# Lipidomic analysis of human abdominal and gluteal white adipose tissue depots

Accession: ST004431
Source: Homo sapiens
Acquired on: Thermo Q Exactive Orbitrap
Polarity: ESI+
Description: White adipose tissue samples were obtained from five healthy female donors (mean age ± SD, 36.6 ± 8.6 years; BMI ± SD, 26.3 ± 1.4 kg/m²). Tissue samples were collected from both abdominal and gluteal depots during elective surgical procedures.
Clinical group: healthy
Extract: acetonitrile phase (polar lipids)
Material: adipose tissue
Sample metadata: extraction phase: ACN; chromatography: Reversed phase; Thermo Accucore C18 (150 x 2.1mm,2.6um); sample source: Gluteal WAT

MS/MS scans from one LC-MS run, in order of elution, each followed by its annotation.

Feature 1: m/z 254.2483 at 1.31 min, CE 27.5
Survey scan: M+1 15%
major (25-100%): m/z 254.2484 [C16H32NO+ (precursor)]
minor (0-25%): m/z 57.0707 [C4H9+]	70.0658 [C4H8N+]	83.0863 [C6H11+]	86.0607 [C4H8NO+]	87.0447	95.0861 [C7H11+]	96.9649	100.0763 [C5H10NO+]	133.0651	135.1172 [C10H15+]	165.0549
Ion formula C16H32NO+; adduct and structure open.

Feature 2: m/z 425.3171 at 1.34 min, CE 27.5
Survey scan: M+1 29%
major (25-100%): m/z 58.0660 [C3H8N+]	207.1496 [C12H19N2O+]	219.1748 [C15H23O+]
Ion formula C27H41N2O2+; adduct and structure open.
Structure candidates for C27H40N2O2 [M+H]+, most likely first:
  CCN(CC(=O)Nc1c(C)cccc1C)Cc1cc(C(C)(C)C)c(O)c(C(C)(C)C)c1 (in silico) 12%
  none of these 88%

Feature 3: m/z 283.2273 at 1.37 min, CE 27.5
major (25-100%): m/z 81.0706 [C6H9+]	89.0604	95.0861 [C7H11+]	105.0341 [C7H5O+]	107.0860 [C8H11+]	109.1017 [C8H13+]	121.1016 [C9H13+]	133.0862	135.1173 [C10H15+]	147.1172 [C11H15+]	195.1384 [C12H19O2+ (C5H12O lost)]	265.2167 [C17H29O2+ (H2O lost)]
minor (0-25%): m/z 83.0862 [C6H11+]	149.1329 [C11H17+]
Ion formula C17H31O3+; adduct and structure open.

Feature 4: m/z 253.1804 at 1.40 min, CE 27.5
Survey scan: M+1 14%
major (25-100%): m/z 57.0708 [C4H9+]	141.0549 [C7H9O3+]	197.1177 [C11H17O3+ (C4H8 lost)]
minor (0-25%): m/z 81.0707 [C6H9+]	95.0861 [C7H11+]	96.9645	98.9848	109.1017 [C8H13+]	119.0860 [C9H11+]	123.0444 [C7H7O2+]	123.1174 [C9H15+]	135.1173 [C10H15+]	179.1071 [C11H15O2+ (C4H10O lost)]	253.1810 [C15H25O3+ (precursor)]
C15H25O3+; most likely C15H24O3 as [M+H]+. No structure assigned.

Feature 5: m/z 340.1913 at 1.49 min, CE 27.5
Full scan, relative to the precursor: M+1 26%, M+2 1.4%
major (25-100%): m/z 112.0762 [C6H10NO+]	131.0495 [C9H7O+]	161.0600 [C10H9O2+]	179.1308 [C11H17NO+•]	340.1915 [C21H26NO3+ (precursor)]
minor (0-25%): m/z 69.0707 [C5H9+]	80.9485	84.0814 [C5H10N+]	86.0971 [C5H12N+]	96.9632	138.0916 [C8H12NO+]	164.1072 [C10H14NO+]	227.1071 [C15H15O2+]	322.2496
Ion formula C21H26NO3+; adduct and structure open.

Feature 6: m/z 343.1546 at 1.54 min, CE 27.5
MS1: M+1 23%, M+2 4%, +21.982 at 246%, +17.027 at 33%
major (25-100%): m/z 105.0340 [C7H5O+]	163.0757 [C10H11O2+]	240.2326
Ion formula C20H23O5+; adduct and structure open.

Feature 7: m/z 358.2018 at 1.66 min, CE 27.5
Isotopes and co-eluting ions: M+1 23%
major (25-100%): m/z 91.0549 [C7H7+]	149.0236 [C8H5O3+]
minor (0-25%): m/z 59.0500 [C3H7O+]	96.9645	191.0707 [C11H11O3+]	209.0810 [C11H13O4+]
Ion formula C21H28NO4+; adduct and structure open.

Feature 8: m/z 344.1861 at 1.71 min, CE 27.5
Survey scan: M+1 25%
major (25-100%): m/z 89.0604	91.0549 [C7H7+]	96.9646	133.0862	149.0236 [C8H5O3+]	241.2364
minor (0-25%): m/z 95.0861 [C7H11+]	149.1174 [C7H17O3+]	177.1127	191.0706 [C11H11O3+]	209.0814 [C11H13O4+]	228.8439	240.2326	327.2022
Ion formula C20H26NO4+; adduct and structure open.

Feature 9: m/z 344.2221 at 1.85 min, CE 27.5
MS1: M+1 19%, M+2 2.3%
major (25-100%): m/z 86.0971 [C5H12N+]	135.0444 [C8H7O2+]	344.2227 [C21H30NO3+ (precursor)]
minor (0-25%): m/z 84.0815 [C5H10N+ tetrahydropyridinium (piperidine type)]	89.0604	98.0970 [C6H12N+]	112.0762 [C6H10NO+]	133.0863	222.1856 [C14H24NO+]
Level 2: Piperolein B | C21H29NO3 | [M+H]+ | O=C(CCCCCCC=Cc1ccc2c(c1)OCO2)N1CCCCC1

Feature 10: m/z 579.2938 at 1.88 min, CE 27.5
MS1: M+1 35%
major (25-100%): m/z 301.1415 [C16H22NaO4+]
minor (0-25%): m/z 89.0604	96.9632	133.0864
Ion formula C32H44NaO8+; adduct and structure open.

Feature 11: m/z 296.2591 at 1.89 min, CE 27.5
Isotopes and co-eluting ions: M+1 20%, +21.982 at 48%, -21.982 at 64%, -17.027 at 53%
major (25-100%): m/z 57.0708 [C4H9+]	67.0551 [C5H7+]	69.0707 [C5H9+]	71.0864 [C5H11+]	80.9486	81.0706 [C6H9+]	90.9773	95.0862 [C7H11+]	121.1016 [C9H13+]	123.1174 [C9H15+]	135.1172 [C10H15+]	141.1278 [C9H17O+]	153.1277 [C10H17O+]	279.2325 [C18H31O2+ (NH3 lost)]
Ion formula C18H34NO2+; adduct and structure open.

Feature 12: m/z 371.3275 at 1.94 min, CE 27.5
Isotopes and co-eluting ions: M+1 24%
major (25-100%): m/z 268.2640 [C17H34NO+]
Ion formula C21H43N2O3+; adduct and structure open.

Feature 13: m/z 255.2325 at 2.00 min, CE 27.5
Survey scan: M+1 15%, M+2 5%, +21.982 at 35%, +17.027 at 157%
major (25-100%): m/z 57.0708 [C4H9+]	67.0551 [C5H7+]	69.0707 [C5H9+]	81.0706 [C6H9+]	83.0862 [C6H11+]	85.0654 [C5H9O+]	95.0861 [C7H11+]	109.1017 [C8H13+]	121.1017 [C9H13+]	123.1173 [C9H15+]	135.1172 [C10H15+]	149.1331	195.1383	255.2324 [C16H31O2+ (precursor)]
Ion formula C16H31O2+; adduct and structure open.

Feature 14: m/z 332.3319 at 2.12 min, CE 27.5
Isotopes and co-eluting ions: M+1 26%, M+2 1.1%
major (25-100%): m/z 91.0549 [C7H7+]	332.3317 [C23H42N+ (precursor)]
minor (0-25%): m/z 58.0660 [C3H8N+]	81.0705 [C6H9+]	96.9652	135.1172 [C10H15+]	240.2690 [C16H34N+ (C7H8 lost)]
Ion formula C23H42N+; adduct and structure open.

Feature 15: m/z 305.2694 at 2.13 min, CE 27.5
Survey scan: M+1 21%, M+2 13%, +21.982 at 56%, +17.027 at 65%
major (25-100%): m/z 57.0708 [C4H9+]	71.0863 [C5H11+]	85.1019 [C6H13+]	89.0604	90.9773
minor (0-25%): m/z 59.0500 [C3H7O+]	83.0863 [C6H11+]	91.0548 [C7H7+]	96.9648	107.0709 [C4H11O3+]	107.9674	129.0186	149.1175 [C7H17O3+]	213.2414
C17H37O4+; most likely C17H36O4 as [M+H]+. No structure assigned. Class: Organooxygen compounds.

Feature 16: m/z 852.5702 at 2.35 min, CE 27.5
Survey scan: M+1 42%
major (25-100%): m/z 87.0448 [C4H7O2+]
minor (0-25%): m/z 71.0864 [C5H11+]	85.1020 [C6H13+]	89.0604 [C4H9O2+]	133.0865 [C6H13O3+]	247.2061 [C17H27O+]	291.2323 [C19H31O2+]
C43H82NO15+; most likely C43H78O15 as [M+NH4]+. No structure assigned.
Structure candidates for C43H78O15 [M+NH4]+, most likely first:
  CCCCCCCCCc1ccc(OCCOCCOCCOCCOCCOCCOCCOCCOCCOCCOCCOCCOCCOC(C)=O)cc1 (in silico) 19%
  CCCCCCCCCc1ccc(OCCOCCOCCOCCOCCOCCOCCOCCOCCOCCOCCOCCOCCC(=O)OC)cc1 3%
  none of these 78%

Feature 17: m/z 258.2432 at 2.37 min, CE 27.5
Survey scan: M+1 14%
major (25-100%): m/z 230.2483 [C14H32NO+ (CO lost)]	240.2326 [C15H30NO+ (H2O lost)]	258.2432 [C15H32NO2+ (precursor)]
minor (0-25%): m/z 57.0707 [C4H9+]	58.0660 [C3H8N+]	62.0609 [C2H8NO+]	72.0452 [C3H6NO+]	212.2374 [C14H30N+ (CH2O2 lost)]
C15H32NO2+; most likely C15H31NO2 as [M+H]+. No structure assigned. Class: Carboxylic acids and derivatives.
Structure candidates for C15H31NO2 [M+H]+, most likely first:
  CCCCCCCCCCCCN(C=O)CCO (in silico) 20%
  none of these 80%

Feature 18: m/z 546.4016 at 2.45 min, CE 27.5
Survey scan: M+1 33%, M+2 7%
major (25-100%): m/z 71.0864 [C5H11+]	85.1019 [C6H13+]	89.0604	121.0653 [C8H9O+]	133.0863	165.0914 [C10H13O2+]	247.2061 [C17H27O+]	291.2324 [C19H31O2+]
minor (0-25%): m/z 57.0708 [C4H9+]	87.0448 [C4H7O2+]	147.0807 [C10H11O+]	149.1176 [C7H17O3+]	177.1125	209.1176 [C12H17O3+]
C29H56NO8+; most likely C29H52O8 as [M+NH4]+. No structure assigned.
Structure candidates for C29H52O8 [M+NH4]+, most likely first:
  CCCCCCCCCc1ccc(OCCOCCOCCOCCOCCOCCOCCO)cc1 49%
  CCCCCCC(C)(C)c1ccc(OCCOCCOCCOCCOCCOCCOCCO)cc1 6%
  CCC(C)CCC(CC)c1ccc(OCCOCCOCCOCCOCCOCCOCCO)cc1 5%
  CC(C)CCCCCCc1ccc(OCCOCCOCCOCCOCCOCCOCCO)cc1 3%
  none of these 37%

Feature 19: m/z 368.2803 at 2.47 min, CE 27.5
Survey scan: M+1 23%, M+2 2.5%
major (25-100%): m/z 99.0810 [C6H11O+]	151.1121 [C10H15O+]	161.0964 [C11H13O+]	179.1071 [C11H15O2+]	180.1149 [C11H16O2+•]
minor (0-25%): m/z 57.0707 [C4H9+]	96.9650	101.0603 [C5H9O2+]	107.9673	133.1015 [C10H13+]	137.0963 [C9H13O+]	164.9210	165.0916 [C10H13O2+]	232.9083
Best ion formula, uncertain: C21H38NO4+.

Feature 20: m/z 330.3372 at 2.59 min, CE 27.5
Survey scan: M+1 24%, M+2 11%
major (25-100%): m/z 330.3373 [C20H44NO2+ (precursor)]
minor (0-25%): m/z 70.0659	88.0764	98.9848	106.0868	116.0711	312.3267 [C20H42NO+ (H2O lost)]
Ion formula C20H44NO2+; adduct and structure open.

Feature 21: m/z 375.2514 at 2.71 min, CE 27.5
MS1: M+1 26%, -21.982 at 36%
major (25-100%): m/z 164.9210	201.0892 [C11H14NaO2+]	375.2516 [C21H36NaO4+ (precursor)]
minor (0-25%): m/z 90.9775	96.9646	109.1016 [C8H13+]	129.0187 [C5H5O4+]	139.0736 [C6H12NaO2+]	180.8951	202.0970	234.1784	242.1158	306.8517	334.7284
C21H36NaO4+; most likely C21H36O4 as [M+Na]+. No structure assigned. Another ion of the same compound would help confirm this.

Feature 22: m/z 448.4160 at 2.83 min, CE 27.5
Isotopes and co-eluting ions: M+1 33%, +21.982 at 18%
major (25-100%): m/z 219.1748 [C15H23O+]	230.2482 [C14H32NO+]
minor (0-25%): m/z 89.0604	133.0863
Ion formula C29H54NO2+; adduct and structure open.

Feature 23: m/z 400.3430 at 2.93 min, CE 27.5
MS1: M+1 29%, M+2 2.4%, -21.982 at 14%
major (25-100%): m/z 85.0291 [C4H5O2+]	400.3428 [C23H46NO4+ (precursor)]
minor (0-25%): m/z 60.0817 [C3H10N+]	96.9633	145.0862 [C7H13O3+]	311.2952 [C20H39O2+ (C3H7NO2 lost)]	341.2690 [C20H37O4+ (C3H9N lost)]
Ion formula C23H46NO4+; adduct and structure open.

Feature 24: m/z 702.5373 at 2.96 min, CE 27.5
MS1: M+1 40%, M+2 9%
major (25-100%): m/z 89.0604 [C4H9O2+]	133.0863 [C6H13O3+]
minor (0-25%): m/z 65.9259	69.0706 [C5H9+]	87.0447 [C4H7O2+]	87.0810 [C5H11O+]	107.0708 [C4H11O3+]	131.0706 [C6H11O3+]	149.1176 [C7H17O3+]	177.1125 [C8H17O4+]
C35H76NO12+; most likely C35H72O12 as [M+NH4]+. No structure assigned.
Structure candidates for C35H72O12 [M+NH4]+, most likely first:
  CCCCCCCCCCCCCOCCOCCOCCOCCOCCOCCOCCOCCOCCOCCOCCO 30%
  CC(C)CCCCCCCCCCOCCOCCOCCOCCOCCOCCOCCOCCOCCOCCOCCO 8%
  none of these 62%

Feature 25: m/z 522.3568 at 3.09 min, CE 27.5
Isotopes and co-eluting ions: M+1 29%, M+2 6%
major (25-100%): m/z 184.0738 [C5H15NO4P+]
minor (0-25%): m/z 86.0971 [C5H12N+]
Ion formula C26H53NO7P+; adduct and structure open. Class: Glycerophospholipids.

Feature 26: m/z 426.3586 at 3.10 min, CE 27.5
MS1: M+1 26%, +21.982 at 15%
major (25-100%): m/z 85.0291 [C4H5O2+]	426.3590 [C25H48NO4+ (precursor)]
minor (0-25%): m/z 57.0708 [C4H9+]	60.0817 [C3H10N+]	89.0603	90.9773	96.9650	123.1173 [C9H15+]	133.0862	145.0863 [C7H13O3+]	164.9209	306.8518	358.1504
Ion formula C25H48NO4+; adduct and structure open. Class: Fatty Acyls.

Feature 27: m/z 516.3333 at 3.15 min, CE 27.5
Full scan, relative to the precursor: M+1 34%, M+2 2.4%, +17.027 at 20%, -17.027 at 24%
major (25-100%): m/z 133.1016 [C10H13+]	149.0965 [C10H13O+]	171.1019 [C9H15O3+]
minor (0-25%): m/z 57.0708 [C4H9+]	81.0707 [C6H9+]	85.0656 [C5H9O+]	91.0549 [C7H7+]	111.0810 [C7H11O+]	127.0758 [C7H11O2+]	127.1121 [C8H15O+]	153.0914 [C9H13O2+]	189.1126 [C9H17O4+]	327.2534 [C19H35O4+]	355.2850 [C21H39O4+]
Best ion formula, uncertain: C30H46NO6+.

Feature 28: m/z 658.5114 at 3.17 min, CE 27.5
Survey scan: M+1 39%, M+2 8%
major (25-100%): m/z 89.0604 [C4H9O2+]	133.0863 [C6H13O3+]
minor (0-25%): m/z 57.0708 [C4H9+]	59.0500	69.0707 [C5H9+]	71.0863 [C5H11+]	85.1019 [C6H13+]	87.0447 [C4H7O2+]	87.0812	103.0759 [C5H11O2+]	107.0709 [C4H11O3+]	121.1227	149.1176 [C7H17O3+]	177.1125 [C8H17O4+]
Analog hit: Polidocanol | CCCCCCCCCCCCOCCOCCOCCOCCOCCOCCOCCOCCOCCO | [M+NH4]+ | delta +58.0419 | +C3H6O. 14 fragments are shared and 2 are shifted. Likely C33H68O11, observed as [M+NH4]+. The scaffold is a hypothesis.

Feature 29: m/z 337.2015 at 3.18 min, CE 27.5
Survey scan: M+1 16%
major (25-100%): m/z 111.0810 [C7H11O+]	149.0965 [C10H13O+]
minor (0-25%): m/z 57.0708 [C4H9+]	69.0343 [C4H5O+]	69.0707 [C5H9+]	80.9485	81.0706 [C6H9+]	85.0655 [C5H9O+]	95.0862 [C7H11+]	109.0653 [C7H9O+]	127.0758 [C7H11O2+]	133.1016 [C10H13+]	153.0913 [C9H13O2+]	171.1019 [C9H15O3+]
C19H29O5+; most likely C19H28O5 as [M+H]+. No structure assigned.

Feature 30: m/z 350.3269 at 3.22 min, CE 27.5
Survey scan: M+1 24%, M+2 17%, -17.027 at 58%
major (25-100%): m/z 57.0708 [C4H9+]	71.0864 [C5H11+]	85.1019 [C6H13+]	89.0604	90.9773	133.0863	151.0968 [C6H15O4+]
minor (0-25%): m/z 96.9621	96.9654	107.0708 [C4H11O3+]	149.1176 [C7H17O3+]	164.9205	180.8950	223.9333
C19H44NO4+; most likely C19H40O4 as [M+NH4]+. No structure assigned.
Structure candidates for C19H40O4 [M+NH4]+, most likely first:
  2-[2-(2-tridecoxyethoxy)ethoxy]ethanol, CCCCCCCCCCCCCOCCOCCOCCO 49%
  2-[2-(2-tridecan-2-yloxyethoxy)ethoxy]ethanol, CCCCCCCCCCCC(C)OCCOCCOCCO 5%
  none of these 46%
